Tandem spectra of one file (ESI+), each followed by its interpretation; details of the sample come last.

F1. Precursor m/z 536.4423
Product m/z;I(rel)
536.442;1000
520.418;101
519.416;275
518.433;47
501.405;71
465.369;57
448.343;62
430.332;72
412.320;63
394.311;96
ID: Likely formula C31H57N3O4 ([M+H]+, ion C31H58N3O4+). It comes off at 239 s.
Assigned peaks: m/z 536.442 C31H58N3O4+ precursor | m/z 519.416 C31H55N2O4+ | m/z 501.405 C31H53N2O3+
Structure candidates for C31H57N3O4 [M+H]+, most likely first: CC(CCC(=O)NCCCNCCCCN)C1CCC2C3C(O)C(O)C4CC(O)CCC4(C)C3CCC12C (in silico): 0.11 | Spermidine-CA, CC(CCC(=O)NCCCNCCCCN)C1CCC2C3C(O)CC4CC(O)CCC4(C)C3CC(O)C12C (in silico): 0.03 | none of these: 0.86

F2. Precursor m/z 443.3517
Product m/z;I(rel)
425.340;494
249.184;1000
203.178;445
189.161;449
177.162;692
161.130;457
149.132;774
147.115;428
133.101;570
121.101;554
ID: Likely formula C29H46O3 ([M+H]+, ion C29H47O3+). It comes off at 394 s.
Assigned peaks: m/z 425.340 C29H45O2+ | m/z 249.184 C16H25O2+ | m/z 203.178 C15H23+ | m/z 177.162 C13H21+ | m/z 161.130 C12H17+ | m/z 149.132 C11H17+ | m/z 133.101 C10H13+ | m/z 121.101 C9H13+

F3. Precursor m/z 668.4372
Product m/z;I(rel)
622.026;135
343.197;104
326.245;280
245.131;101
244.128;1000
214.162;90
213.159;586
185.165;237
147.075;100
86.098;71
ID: Likely formula C32H57N7O8 ([M+H]+, ion C32H58N7O8+). It comes off at 201 s.
Assigned peaks: m/z 326.245 C22H32NO+ | m/z 213.159 C11H21N2O2+ | m/z 185.165 C10H21N2O+ | m/z 147.075 C5H11N2O3+

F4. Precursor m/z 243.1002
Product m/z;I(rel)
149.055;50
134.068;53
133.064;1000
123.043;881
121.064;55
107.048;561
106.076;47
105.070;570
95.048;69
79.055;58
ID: [M+H]+, C15H14O3, Oc1ccc(C2COc3cc(O)ccc3C2)cc1, Equol [level 2] A positional isomer or stereoisomer could give the same spectrum. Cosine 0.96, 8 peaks. It comes off at 261 s.
Assigned peaks: m/z 133.064 C9H9O+ | m/z 123.043 C7H7O2+ | m/z 121.064 C8H9O+ | m/z 107.048 C7H7O+ hydroxybenzyl | m/z 105.070 C8H9+ | m/z 95.048 C6H7O+ from *c1ccc(O)cc1

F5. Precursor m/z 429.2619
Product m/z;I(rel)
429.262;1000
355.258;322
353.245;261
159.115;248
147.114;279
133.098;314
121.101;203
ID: Likely formula C24H38O5 ([M+Na]+, ion C24H38NaO5+). It comes off at 292 s.
Assigned peaks: m/z 429.262 C24H38NaO5+ precursor | m/z 355.258 C22H36NaO2+ | m/z 159.115 C12H15+ | m/z 121.101 C9H13+
Structure candidates for C24H38O5 [M+Na]+, most likely first: 3-Dehydrocholic acid, CC(CCC(=O)O)C1CCC2C3C(O)CC4CC(=O)CCC4(C)C3CC(O)C12C: 0.30 | CC1CC(=O)C(C)(CCC(=O)O)C2CCC3(C)C(C(C)CCC(=O)O)CCC3C12: 0.10 | CC(CCC(=O)O)C1CCC2C3C(=O)C(O)C4CC(O)CCC4(C)C3CCC12C: 0.05 | CC(CCC(=O)O)C1CCC2C3C(O)CC4CC(O)CCC4(C)C3C(=O)CC12C: 0.03 | none of these: 0.52

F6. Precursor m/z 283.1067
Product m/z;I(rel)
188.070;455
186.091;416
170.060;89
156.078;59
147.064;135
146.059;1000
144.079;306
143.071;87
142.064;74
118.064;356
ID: Ion formula C16H15N2O3+; adduct and structure open. It comes off at 157 s.
Assigned peaks: m/z 188.070 C11H10NO2+ | m/z 186.091 C12H12NO+ | m/z 170.060 C11H8NO+ | m/z 146.059 C9H8NO+ | m/z 144.079 C10H10N+ | m/z 142.064 C10H8N+ | m/z 118.064 C8H8N+
Structure candidates for C16H15N2O3 [M]+, most likely first: O=C(O)C(Cc1c[nH]c2ccccc12)[n+]1cccc(O)c1 (in silico): 0.23 | none of these: 0.77

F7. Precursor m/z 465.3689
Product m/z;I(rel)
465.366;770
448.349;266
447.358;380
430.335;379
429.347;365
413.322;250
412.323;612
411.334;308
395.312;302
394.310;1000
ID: [M+H]+ of C27H48N2O4: 1,3-diaminopropane-CA, CC(CCC(=O)NCCCN)C1CCC2C3C(O)CC4CC(O)CCC4(C)C3CC(O)C12C, or an isomer much like it. It comes off at 255 s.
Assigned peaks: m/z 465.366 C27H49N2O4+ precursor | m/z 447.358 C27H47N2O3+ | m/z 429.347 C27H45N2O2+ | m/z 411.334 C27H43N2O+ | m/z 394.310 C27H40NO+
Structure candidates for C27H48N2O4 [M+H]+, most likely first: 1,3-diaminopropane-CA, CC(CCC(=O)NCCCN)C1CCC2C3C(O)CC4CC(O)CCC4(C)C3CC(O)C12C: 0.36 | CC(CCC(=O)NCCCN)C1CCC2C3C(O)C(O)C4CC(O)CCC4(C)C3CCC12C (in silico): 0.03 | none of these: 0.61

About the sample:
Species: Mus musculus
Acquired on: maXis
Sample: extract: 50% methanol; treatment: control (no stimulation); material: fecal pellet; time: post-injection day 5; method: C18 UHPLC maXis positive; latitude and longitude as deposited: 34.15 N, 118.14 W; genotype: ChAT-Cre
Title: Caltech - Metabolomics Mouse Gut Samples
